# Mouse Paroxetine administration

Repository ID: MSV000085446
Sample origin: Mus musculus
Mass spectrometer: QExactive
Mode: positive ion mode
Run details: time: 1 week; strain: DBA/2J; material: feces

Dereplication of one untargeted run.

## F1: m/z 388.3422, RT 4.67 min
74.0603 (26), 74.0967 (100), 81.0700 (46, C6H9+), 83.0857 (47, C6H11+), 89.0599 (77), 95.0855 (61, C7H11+), 107.0857 (29, C8H11+), 109.1013 (45, C8H13+), 121.1012 (30, C9H13+), 123.1170 (48, C9H15+), 133.0862 (42), 135.1166 (25, C10H15+), 145.1011 (45, C11H13+), 147.1167 (28, C11H15+), 149.0958 (27, C10H13O+), 307.2650 (66), 323.2365 (58), 325.2754 (76, C20H37O3+ loss of C2H9NO), 351.2326 (30), 353.2465 (47), 369.2423 (42), 371.2609 (69)
What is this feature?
Composition C22H46NO4+; not identified further.

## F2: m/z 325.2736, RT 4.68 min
55.0547 (15, C4H7+), 57.0704 (29, C4H9+), 67.0547 (16, C5H7+), 69.0703 (54, C5H9+), 81.0701 (72, C6H9+), 83.0857 (79, C6H11+), 95.0856 (100, C7H11+), 97.1014 (29, C7H13+), 107.0857 (26, C8H11+), 109.1012 (81, C8H13+), 111.0804 (23, C7H11O+), 121.1013 (58, C9H13+), 123.1169 (55, C9H15+), 135.1168 (30, C10H15+ loss of C10H22O3), 137.1326 (25, C10H17+ loss of C10H20O3), 149.1329 (17, C11H17+ loss of C9H20O3), 163.1120 (16, C11H15O+ loss of C9H22O2), 169.1228 (14, C10H17O2+ loss of C10H20O), 181.1227 (25, C11H17O2+ loss of C9H20O), 247.2427 (16), 271.2401 (18), 307.2633 (33, C20H35O2+ loss of H2O)
What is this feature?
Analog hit: FA 16:1 | [M+H]+ | delta +70.0419 | +C4H6O. Ion C20H37O3+, neutral C20H36O3. The scaffold is a hypothesis. Possibly an in-source product of F1.

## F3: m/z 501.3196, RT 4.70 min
95.0855 (45, C7H11+), 107.0855 (44, C8H11+), 109.1013 (49, C8H13+), 119.0856 (48, C9H11+), 121.1013 (34, C9H13+), 133.1011 (34, C10H13+), 135.1169 (34, C10H15+), 145.1012 (38, C11H13+), 147.1171 (32, C11H15+), 149.0963 (100, C10H13O+), 159.1169 (66, C12H15+), 161.1328 (44, C12H17+), 173.1325 (56, C13H17+), 175.1481 (96, C13H19+), 185.1326 (57, C14H17+), 187.1481 (53, C14H19+), 199.1484 (44, C15H19+), 217.1589 (37, C15H21O+), 233.1535 (41, C15H21O2+), 437.3068 (45, C29H41O3+ loss of CH2O2 + H2O), 455.3160 (54, C29H43O4+ loss of CH2O2), 483.3121 (36, C30H43O5+ loss of H2O)
Best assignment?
Composition C30H45O6+; not identified further. Class: Prenol lipids.

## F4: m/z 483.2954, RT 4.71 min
81.0700 (8, C6H9+), 95.0857 (13, C7H11+), 109.1011 (8, C8H13+), 119.0854 (9, C9H11+), 121.1013 (11, C9H13+), 133.1012 (6, C10H13+), 135.1168 (5, C10H15+), 145.1009 (6, C11H13+), 147.1167 (9, C11H15+), 159.1170 (17, C12H15+), 161.1326 (14, C12H17+), 171.1171 (7, C13H15+), 173.1322 (9, C13H17+), 175.1481 (8, C13H19+), 183.1165 (7, C14H15+), 185.1327 (10, C14H17+), 187.1478 (8, C14H19+), 199.1483 (6, C15H19+), 203.1436 (9, C14H19O+), 231.1380 (8, C15H19O2+), 437.3042 (5), 483.2931 (100, C26H43O8+ precursor)
What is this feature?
Level 4: C26H42O8 | [M+H]+.

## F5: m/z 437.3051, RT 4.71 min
81.0701 (38, C6H9+), 95.0856 (78, C7H11+), 107.0856 (51, C8H11+), 109.1013 (37, C8H13+), 119.0856 (65, C9H11+), 121.1013 (41, C9H13+), 131.0856 (35, C10H11+), 133.1012 (45, C10H13+), 145.1013 (66, C11H13+), 147.1169 (47, C11H15+), 159.1170 (67, C12H15+), 161.1327 (45, C12H17+), 171.1169 (42, C13H15+), 173.1326 (72, C13H17+), 175.1483 (63, C13H19+), 185.1326 (39, C14H17+), 187.1482 (100, C14H19+), 189.1638 (39, C14H21+), 199.1482 (44, C15H19+), 201.1638 (66, C15H21+), 419.2926 (39, C29H39O2+ loss of H2O), 437.3049 (70, C29H41O3+ precursor)
Best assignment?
Composition C29H41O3+; not identified further.

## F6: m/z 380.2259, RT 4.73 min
69.0702 (12, C5H9+), 75.0266 (84, C3H7S+), 92.0529 (28, C3H10NS+), 109.1012 (6, C8H13+), 111.1169 (15, C8H15+), 123.1165 (5, C9H15+), 139.1119 (19, C9H15O+), 151.0755 (100, C9H11O2+), 151.1113 (6, C10H15O+), 152.0791 (8), 163.0754 (14, C10H11O2+), 172.0791 (8, C8H14NOS+), 177.0906 (6, C11H13O2+), 182.1540 (6, C11H20NO+ loss of C10H14O2S), 191.1066 (29, C12H15O2+ loss of C9H19NOS), 194.1541 (11, C12H20NO+ loss of C9H14O2S), 230.1575 (97, C12H24NOS+ loss of C9H10O2), 231.1606 (14), 242.1576 (23, C13H24NOS+ loss of C8H10O2), 271.1685 (5, C18H23O2+ loss of C3H11NOS), 289.1780 (5), 380.2208 (21)
Identity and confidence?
Ion C21H34NO3S+, likely [M+H]+ of C21H33NO3S; structure open. Class: Benzopyrans.
Chance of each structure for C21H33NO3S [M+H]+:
CSCCNC(=O)C(C)CCCC1(C)CCc2cc(O)c(C)c(C)c2O1 (in silico) 0.21
not listed 0.79

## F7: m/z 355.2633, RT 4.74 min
81.0701 (7, C6H9+), 95.0856 (7, C7H11+), 107.0856 (8, C8H11+), 109.1011 (7, C8H13+), 121.1012 (5, C9H13+), 145.1012 (59, C11H13+), 146.1046 (6), 147.1169 (9, C11H15+), 149.1326 (24, C11H17+), 159.1169 (7, C12H15+ loss of C12H20O2), 161.1325 (6, C12H17+ loss of C12H18O2), 163.1482 (5, C12H19+ loss of C12H16O2), 199.1481 (11, C15H19+ loss of C9H16O2), 201.1639 (6, C15H21+ loss of C9H14O2), 213.1638 (8, C16H21+ loss of C8H14O2), 215.1796 (7, C16H23+ loss of C8H12O2), 227.1795 (5, C17H23+ loss of C7H12O2), 245.1537 (8, C16H21O2+ loss of C8H14), 309.2570 (100, C23H33+ loss of CH2O2), 310.2603 (27), 337.2526 (14, C24H33O+ loss of H2O), 355.2636 (74, C24H35O2+ precursor)
Best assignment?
Composition C24H35O2+; not identified further. Class: Steroids and steroid derivatives.

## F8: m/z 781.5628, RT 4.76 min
107.0855 (4, C8H11+), 109.1013 (5, C8H13+), 145.1013 (32, C11H13+), 147.1169 (6, C11H15+), 149.1326 (12, C11H17+), 161.1327 (4, C12H17+), 199.1479 (6, C15H19+), 201.1634 (6, C15H21+), 213.1637 (5, C16H21+), 215.1795 (9, C16H23+), 245.1536 (5, C16H21O2+), 309.2571 (100, C23H33+), 310.2605 (19), 319.2419 (8, C24H31+), 337.2524 (25, C24H33O+), 338.2555 (5), 355.2635 (74, C24H35O2+), 356.2669 (17), 373.2741 (89, C24H37O3+), 374.2774 (18), 391.2845 (28, C24H39O4+), 392.2874 (6)
Which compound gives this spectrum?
Composition C48H77O8+; not identified further.

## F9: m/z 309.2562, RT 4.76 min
81.0701 (6, C6H9+), 93.0699 (5, C7H9+), 95.0856 (6, C7H11+), 105.0700 (4, C8H9+), 107.0856 (6, C8H11+), 109.1013 (5, C8H13+), 113.0598 (7), 119.0856 (3, C9H11+ loss of C14H22), 121.1012 (4, C9H13+ loss of C14H20), 131.0854 (3, C10H11+ loss of C13H22), 145.1013 (47, C11H13+ loss of C12H20), 146.1046 (6), 147.1168 (7, C11H15+ loss of C12H18), 149.1326 (18, C11H17+ loss of C12H16), 159.1169 (6, C12H15+ loss of C11H18), 161.1326 (6, C12H17+ loss of C11H16), 199.1481 (8, C15H19+ loss of C8H14), 201.1638 (10, C15H21+ loss of C8H12), 213.1640 (7, C16H21+ loss of C7H12), 215.1796 (10, C16H23+ loss of C7H10), 227.1798 (7, C17H23+ loss of C6H10), 309.2571 (100, C23H33+ precursor)
Which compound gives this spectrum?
Composition C23H33+; not identified further. Possibly formed in the source.

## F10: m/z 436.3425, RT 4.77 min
81.0701 (22, C6H9+), 95.0857 (18, C7H11+), 107.0857 (19, C8H11+), 109.1013 (20, C8H13+), 121.1012 (21, C9H13+), 133.1012 (15, C10H13+), 145.1014 (42, C11H13+), 149.1325 (17, C11H17+), 159.1165 (18, C12H15+), 161.1328 (19, C12H17+), 173.1322 (23, C13H17+), 199.1485 (16, C15H19+), 215.1790 (15, C16H23+), 309.2569 (84, C23H33+ loss of C3H13NO4), 310.2598 (24), 337.2495 (26), 355.2632 (81, C24H35O2+ loss of C2H11NO2), 356.2667 (21), 373.2743 (100, C24H37O3+ loss of C2H9NO), 374.2787 (27), 391.2847 (31, C24H39O4+ loss of C2H7N), 436.3447 (49, C26H46NO4+ precursor)
What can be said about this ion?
Composition C26H46NO4+; not identified further. Class: Steroids and steroid derivatives.

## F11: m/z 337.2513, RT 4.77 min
81.0700 (13, C6H9+), 93.0702 (8, C7H9+), 95.0858 (16, C7H11+), 105.0704 (8, C8H9+), 107.0857 (15, C8H11+), 109.1012 (15, C8H13+), 119.0860 (9, C9H11+), 123.1171 (10, C9H15+), 131.0854 (10, C10H11+), 145.1013 (13, C11H13+ loss of C13H20O), 147.1169 (9, C11H15+ loss of C13H18O), 157.1020 (9, C12H13+ loss of C12H20O), 199.1475 (9, C15H19+ loss of C9H14O), 209.1324 (24, C16H17+ loss of C8H16O), 211.1473 (9, C16H19+ loss of C8H14O), 225.1640 (10, C17H21+ loss of C7H12O), 227.1437 (15, C16H19O+ loss of C8H14), 255.1747 (18, C18H23O+ loss of C6H10), 265.1469 (8), 309.2567 (28, C23H33+ loss of CO), 319.2420 (35, C24H31+ loss of H2O), 337.2515 (100, C24H33O+ precursor)
Annotation?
Composition C24H33O+; not identified further. May be an in-source fragment of F8.

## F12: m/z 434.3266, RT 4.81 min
67.0546 (6, C5H7+), 70.0654 (10), 81.0702 (8, C6H9+), 93.0698 (10, C7H9+), 95.0857 (15, C7H11+), 97.8861 (8), 109.1014 (8, C8H13+), 119.0857 (9, C9H11+), 123.0802 (7, C8H11O+), 133.1012 (14, C10H13+), 147.1170 (11, C11H15+), 151.0759 (45, C9H11O2+), 158.0920 (10), 159.1170 (9, C12H15+), 161.1324 (7, C12H17+), 191.1068 (30, C12H15O2+), 193.1225 (10, C12H17O2+), 238.1480 (8), 325.2522 (14, C23H33O+ loss of C3H11NO3), 341.1098 (6), 371.2576 (38, C24H35O3+ loss of C2H9NO), 434.3268 (100, C26H44NO4+ precursor)
Which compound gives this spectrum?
Composition C26H44NO4+; not identified further.

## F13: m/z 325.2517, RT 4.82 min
81.0701 (5, C6H9+), 95.0856 (8, C7H11+), 105.0700 (7, C8H9+), 107.0856 (8, C8H11+), 109.1013 (7, C8H13+), 119.0856 (6, C9H11+), 133.1012 (5, C10H13+ loss of C13H20O), 145.1013 (26, C11H13+ loss of C12H20O), 147.1169 (69, C11H15+ loss of C12H18O), 148.1203 (7), 159.1171 (7, C12H15+ loss of C11H18O), 161.1325 (10, C12H17+ loss of C11H16O), 165.1275 (7, C11H17O+ loss of C12H16), 197.1324 (6, C15H17+ loss of C8H16O), 199.1481 (9, C15H19+ loss of C8H14O), 211.1481 (6, C16H19+ loss of C7H14O), 213.1638 (8, C16H21+ loss of C7H12O), 215.1797 (9, C16H23+ loss of C7H10O), 255.2109 (6, C19H27+ loss of C4H6O), 307.2416 (24, C23H31+ loss of H2O), 308.2452 (5), 325.2525 (100, C23H33O+ precursor)
Annotation?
Composition C23H33O+; not identified further.

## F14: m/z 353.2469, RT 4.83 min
81.0702 (7, C6H9+), 95.0856 (8, C7H11+), 107.0856 (9, C8H11+), 119.0856 (12, C9H11+), 121.1013 (7, C9H13+), 145.1012 (13, C11H13+), 147.1170 (10, C11H15+), 157.1018 (7, C12H13+ loss of C12H20O2), 159.1171 (8, C12H15+ loss of C12H18O2), 169.1014 (7, C13H13+ loss of C11H20O2), 183.1166 (7, C14H15+ loss of C10H18O2), 197.1324 (9, C15H17+ loss of C9H16O2), 199.1484 (11, C15H19+ loss of C9H14O2), 209.1322 (7, C16H17+ loss of C8H16O2), 211.1481 (15, C16H19+ loss of C8H14O2), 229.1588 (7, C16H21O+ loss of C8H12O), 243.1384 (9, C16H19O2+ loss of C8H14), 307.2408 (13, C23H31+ loss of CH2O2), 317.2256 (7, C24H29+ loss of 2 H2O), 335.2371 (33, C24H31O+ loss of H2O), 336.2406 (10), 353.2481 (100, C24H33O2+ precursor)
Annotation?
Composition C24H33O2+; not identified further. Class: Steroids and steroid derivatives. Possibly formed in the source.

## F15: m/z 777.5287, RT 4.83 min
133.1013 (3), 145.1013 (11, C11H13+), 147.1169 (30, C11H15+), 148.1204 (3), 159.1172 (3), 161.1326 (4, C12H17+), 165.1275 (6, C11H17O+), 199.1482 (4), 211.1481 (3), 213.1637 (5, C16H21+), 243.1385 (3), 307.2416 (10, C23H31+), 325.2525 (73, C23H33O+), 326.2558 (14), 335.2367 (8, C24H31O+), 353.2479 (21, C24H33O2+), 354.2512 (4), 371.2585 (100, C24H35O3+), 372.2618 (21), 389.2689 (14, C24H37O4+), 390.2719 (3), 447.3495 (3)
What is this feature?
Composition C48H73O8+; not identified further. Class: Steroids and steroid derivatives.

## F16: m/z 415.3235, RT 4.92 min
67.0547 (19, C5H7+), 69.0703 (20, C5H9+), 81.0701 (49, C6H9+), 89.0597 (24), 95.0857 (65, C7H11+), 97.1014 (18, C7H13+), 107.0859 (27, C8H11+), 109.1013 (31, C8H13+), 119.0856 (100, C9H11+), 121.1014 (20, C9H13+), 123.1167 (23, C9H15+), 133.1012 (21, C10H13+), 135.1170 (28, C10H15+), 147.1170 (19, C11H15+), 149.0960 (17, C10H13O+), 159.1168 (20, C12H15+), 161.1325 (30, C12H17+), 201.1640 (18, C15H21+), 203.1801 (18, C15H23+), 243.2108 (18, C18H27+ loss of C9H16O3), 397.3090 (19, C27H41O2+ loss of H2O), 415.3214 (65, C27H43O3+ precursor)
What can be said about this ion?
Composition C27H43O3+; not identified further.

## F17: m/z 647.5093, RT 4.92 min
67.0546 (17, C5H7+), 69.0702 (6, C5H9+), 81.0701 (32, C6H9+), 83.0857 (6, C6H11+), 93.0699 (5, C7H9+), 95.0856 (35, C7H11+), 97.1013 (5, C7H13+), 107.0856 (7, C8H11+), 109.1012 (24, C8H13+), 121.1012 (11, C9H13+), 123.1168 (16, C9H15+), 133.1012 (6, C10H13+), 135.1168 (9, C10H15+), 137.1325 (8, C10H17+), 147.1168 (7, C11H15+), 161.1326 (8, C12H17+), 243.2108 (11, C18H27+), 261.2211 (26, C18H29O+), 279.2315 (100, C18H31O2+), 280.2348 (18), 297.2419 (50, C18H33O3+), 298.2454 (10)
What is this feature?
Composition C36H71O9+; not identified further. This ion alone may not settle the call.

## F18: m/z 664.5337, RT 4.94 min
67.0546 (12, C5H7+), 69.0703 (5, C5H9+), 81.0701 (28, C6H9+), 83.0858 (7, C6H11+), 93.0698 (6, C7H9+), 95.0856 (33, C7H11+), 107.0858 (8, C8H11+), 109.1012 (21, C8H13+), 121.1013 (8, C9H13+), 123.1170 (13, C9H15+), 135.1171 (10, C10H15+), 137.1326 (7, C10H17+), 147.1171 (8, C11H15+), 161.1326 (8, C12H17+), 243.2106 (9, C18H27+), 261.2211 (24, C18H29O+), 279.2316 (100, C18H31O2+), 280.2351 (15), 297.2420 (65, C18H33O3+), 298.2455 (14), 315.2529 (12, C18H35O4+), 333.2630 (7, C18H37O5+)
What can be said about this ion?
Ion C36H74NO9+, likely [M+NH4]+ of C36H70O9; structure open. Class: Fatty Acyls.

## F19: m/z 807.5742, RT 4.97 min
413.2665 (9, C24H38NaO4+), 414.2697 (10), 415.2820 (100, C24H40NaO4+), 416.2854 (22), 433.2924 (3)
What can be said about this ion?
Composition C48H80NaO8+; not identified further. Class: Steroids and steroid derivatives.

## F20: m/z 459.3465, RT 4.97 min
81.0701 (24, C6H9+), 95.0856 (50, C7H11+), 107.0855 (33, C8H11+), 109.1012 (32, C8H13+), 119.0856 (40, C9H11+), 121.1012 (44, C9H13+), 133.1012 (24, C10H13+), 145.1012 (33, C11H13+), 147.1169 (28, C11H15+), 149.1326 (25, C11H17+), 159.1170 (23, C12H15+), 161.1326 (35, C12H17+), 173.1326 (45, C13H17+), 175.1481 (45, C13H19+), 177.1638 (85, C13H21+), 187.1481 (86, C14H19+), 189.1638 (48, C14H21+), 201.1638 (49, C15H21+), 203.1795 (30, C15H23+), 219.1382 (23, C14H19O2+), 233.1537 (100, C15H21O2+), 247.1692 (40, C16H23O2+)
What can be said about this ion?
Ion C29H47O4+, likely [M+H]+ of C29H46O4; structure open.
